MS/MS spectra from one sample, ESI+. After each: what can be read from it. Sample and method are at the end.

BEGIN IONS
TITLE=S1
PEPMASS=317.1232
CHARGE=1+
105.0325 11 C7H5O+
149.0598 100 C9H9O2+ (loss of C5H12O6)
150.0629 14
167.0701 7 C9H11O3+ (loss of C5H10O5)
178.0617 3
182.0558 11
192.0804 3
194.0585 9
197.0817 9 C10H13O4+ (loss of C4H8O4)
209.0804 14 C11H13O4+ (loss of C3H8O4)
227.0923 9 C11H15O5+ (loss of C3H6O3)
228.0937 3
263.0936 9
281.1023 10 C14H17O6+ (loss of 2 H2O)
END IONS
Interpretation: The ion is C14H21O8+. Possibly formed in the source. RT = 2.1 min

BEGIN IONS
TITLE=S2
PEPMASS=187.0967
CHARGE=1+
79.0562 5
81.0434 5
81.0686 11
89.9383 4
95.0848 13 C7H11+ (loss of C2H4O4)
96.0906 4
105.0679 6
123.0811 83 C8H11O+ (loss of CH2O2 + H2O)
141.0920 19
148.9969 4
151.0758 26 C9H11O2+ (loss of 2 H2O)
169.0853 46 C9H13O3+ (loss of H2O)
170.0539 4
187.0979 100 C9H15O4+ precursor
END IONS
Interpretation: C9H15O4+; most likely C9H14O4 as [M+H]+. No structure assigned. RT = 2.2 min.
Ranked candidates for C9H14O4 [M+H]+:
  3-(7-oxooxepan-2-yl)propanoic acid, O=C(O)CCC1CCCCC(=O)O1, p=6%
  not listed, p=94%

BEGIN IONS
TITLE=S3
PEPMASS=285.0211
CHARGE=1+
92.0490 13 C6H6N+ (loss of C4H4ClN3O2S)
108.0442 18 C6H6NO+ (loss of C4H4ClN3OS)
110.0586 2
130.0155 7
156.0114 100 C6H6NO2S+ (loss of C4H4ClN3)
157.0161 5
158.0072 4
235.0866 2
283.1518 7
285.0196 49 C10H10ClN4O2S+ precursor
END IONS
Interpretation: [M+H]+ of Sulfachloropyridazine (C10H9ClN4O2S); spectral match. Nc1ccc(S(=O)(=O)Nc2ccc(Cl)nn2)cc1 The isomer Sulfaclozine (Nc1ccc(S(=O)(=O)Nc2cncc(Cl)n2)cc1) fits about as well. Compound class: Benzenoids / Benzene and substituted derivatives. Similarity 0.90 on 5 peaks. RT = 2.5 min

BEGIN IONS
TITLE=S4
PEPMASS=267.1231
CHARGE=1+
131.0845 4 C10H11+ (loss of C4H8O5)
145.0606 5
157.0628 5
159.0803 9 C11H11O+ (loss of C3H8O4)
171.0820 5
173.0584 7
175.0769 7
187.0748 7 C12H11O2+ (loss of C2H8O3)
189.0549 6 C11H9O3+ (loss of C3H10O2)
189.0956 6
204.0770 6
219.1000 11
249.1113 100 C14H17O4+ (loss of H2O)
250.1191 20 C14H18O4+•
END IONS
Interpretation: C14H19O5+; most likely C14H18O5 as [M+H]+. No structure assigned. RT = 2.6 min

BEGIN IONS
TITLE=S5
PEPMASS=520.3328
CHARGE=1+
87.0449 6 C4H7O2+
89.0586 26
133.0870 38
177.1125 17 C8H17O4+ from *CCOCCOCCOCCO
265.1414 6
279.1202 7
291.1214 8
327.2015 7 C14H31O8+ from *OCCOCCOCCOCCOCCOCCOCCO
337.1085 10
459.2630 6
503.3058 95 C22H47O12+ (loss of NH3)
504.3051 15
507.4986 7
520.3306 100 C22H50NO12+ precursor
END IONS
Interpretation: undecaethylene glycol, OCCOCCOCCOCCOCCOCCOCCOCCOCCOCCOCCO; C22H46O12, [M+NH4]+. No standard was run. Class: Organooxygen compounds. RT = 2.6 min.
Ranked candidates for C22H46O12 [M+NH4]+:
  undecaethylene glycol, OCCOCCOCCOCCOCCOCCOCCOCCOCCOCCOCCO, p=100%
  not listed, p=0%

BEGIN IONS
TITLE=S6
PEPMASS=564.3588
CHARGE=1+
87.0436 7 C4H7O2+
89.0593 40 C4H9O2+ from *CCOCCO
133.0841 21
177.1118 15 C8H17O4+ from *CCOCCOCCOCCO
181.0511 6
265.1635 6 C12H25O6+ from *CCOCCOCCOCCOCCOCCO
337.1076 22
338.1080 8
362.4083 8
454.1124 6
547.3328 76 C24H51O13+ (loss of NH3)
548.2292 7
548.3319 25
564.3565 100 C24H54NO13+ precursor
END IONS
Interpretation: dodecaethylene glycol, OCCOCCOCCOCCOCCOCCOCCOCCOCCOCCOCCOCCO; C24H50O13, [M+NH4]+. No standard was run. RT = 2.7 min.
Ranked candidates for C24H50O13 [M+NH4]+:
  dodecaethylene glycol, OCCOCCOCCOCCOCCOCCOCCOCCOCCOCCOCCOCCO, p=93%
  not listed, p=7%

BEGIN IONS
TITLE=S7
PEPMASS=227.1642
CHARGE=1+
99.0441 7 C5H7O2+ (loss of C8H16O)
109.1028 20
123.0812 15 C8H11O+ (loss of C5H12O2)
125.0959 30 C8H13O+ (loss of C5H10O2)
127.1112 36 C8H15O+ (loss of C5H8O2)
133.1005 10 C10H13+ (loss of C3H10O3)
149.1334 10 C11H17+ (loss of C2H6O3)
151.1119 21 C10H15O+ (loss of C3H8O2)
153.0894 9
169.1224 11 C10H17O2+ (loss of C3H6O)
191.1434 20 C13H19O+ (loss of 2 H2O)
209.1530 100 C13H21O2+ (loss of H2O)
210.1575 13
227.1644 54 C13H23O3+ precursor
END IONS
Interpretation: C13H23O3+; most likely C13H22O3 as [M+H]+. No structure assigned. RT = 2.8 min.
Ranked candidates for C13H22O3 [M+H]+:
  6,6-dimethyl-2,5,10-undecanetrione, CC(=O)CCCC(C)(C)C(=O)CCC(C)=O, p=19%
  not listed, p=81%

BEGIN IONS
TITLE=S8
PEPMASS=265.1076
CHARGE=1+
145.0642 31 C10H9O+ (loss of C4H8O4)
161.0956 13 C11H13O+ (loss of C3H4O4)
173.0593 69 C11H9O2+ (loss of C3H8O3)
174.0638 34
190.0632 59 C11H10O3+•
191.0710 10 C11H11O3+ (loss of C3H6O2)
203.0711 15 C12H11O3+ (loss of C2H6O2)
205.0857 100 C12H13O3+ (loss of C2H4O2)
217.0884 36
218.0876 11
235.0925 12
249.1422 12
263.1301 12
265.1096 24 C14H17O5+ precursor
END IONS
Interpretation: The ion is C14H17O5+. RT = 2.9 min.
Ranked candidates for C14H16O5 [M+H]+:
  COC(=O)C=CC=Cc1cc(OC)c(O)c(OC)c1, p=13%
  not listed, p=87%

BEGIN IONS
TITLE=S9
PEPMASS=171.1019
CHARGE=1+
79.0550 6 C6H7+ (loss of C3H8O3)
81.0704 9 C6H9+ (loss of C3H6O3)
83.0508 4
83.0855 40 C6H11+ (loss of C3H4O3)
97.1010 96 C7H13+ (loss of C2H2O3)
98.1066 4
101.0972 5
107.0839 18
117.0687 2
125.0965 100 C8H13O+ (loss of CH2O2)
135.0793 10
143.1066 3
153.0944 5
171.1016 10 C9H15O3+ precursor
END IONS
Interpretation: The ion is C9H15O3+. RT = 3.0 min

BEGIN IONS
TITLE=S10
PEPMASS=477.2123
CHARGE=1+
199.0778 9
211.0762 11
213.0935 5
219.0779 6
223.0758 16 C15H11O2+
225.0887 6
237.0925 20
251.1061 10 C17H15O2+
261.1265 9 C19H17O+
279.1389 59 C19H19O2+ (loss of C6H14O7)
280.1421 17
297.1487 100 C19H21O3+ (loss of C6H12O6)
298.1534 15
315.1554 6
END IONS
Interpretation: C25H33O9+; most likely C25H32O9 as [M+H]+. No structure assigned. RT = 3.2 min

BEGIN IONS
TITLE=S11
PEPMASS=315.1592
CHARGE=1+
105.0333 11 C7H5O+
109.0689 2
149.0597 100 C9H9O2+ (loss of C10H14O2)
150.0624 18
151.0391 3
151.0673 2
211.0740 4
237.0929 4
251.1078 3
279.1368 7 C19H19O2+ (loss of 2 H2O)
280.1463 3
297.1486 3
END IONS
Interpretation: C19H23O4+; most likely C19H22O4 as [M+H]+. No structure assigned. Class: Benzene and substituted derivatives. RT = 3.2 min

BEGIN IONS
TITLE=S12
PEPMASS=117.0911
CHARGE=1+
75.0285 2
75.0438 6 C3H7O2+ (loss of C3H6)
81.0701 1 C6H9+ (loss of 2 H2O)
83.0472 1
87.0447 7 C4H7O2+ (loss of C2H6)
88.0483 1
89.0598 24 C4H9O2+ (loss of C2H4)
90.0642 2
94.9440 1
97.0655 2
99.0801 1 C6H11O+ (loss of H2O)
101.0607 2
107.0693 2
117.0907 100 C6H13O2+ precursor
END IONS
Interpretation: C6H13O2+; most likely C6H12O2 as [M+H]+. No structure assigned. Class: Fatty Acyls. RT = 3.3 min.
Ranked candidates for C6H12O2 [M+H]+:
  hexanoate, CCCCCC(=O)O, p=37%
  4-Methylvaleric acid, CC(C)CCC(=O)O, p=7%
  2-Methylvaleric Acid, CCCC(C)C(=O)O, p=4%
  2,2-dimethylbutyric acid, CCC(C)(C)C(=O)O, p=3%
  2-ethylbutyric acid, CCC(CC)C(=O)O, p=3%
  not listed, p=46%

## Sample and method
Organism or sample type: Homo sapiens
Instrument: maXis
Sample metadata: material: feces
Project: Danone fermentation study
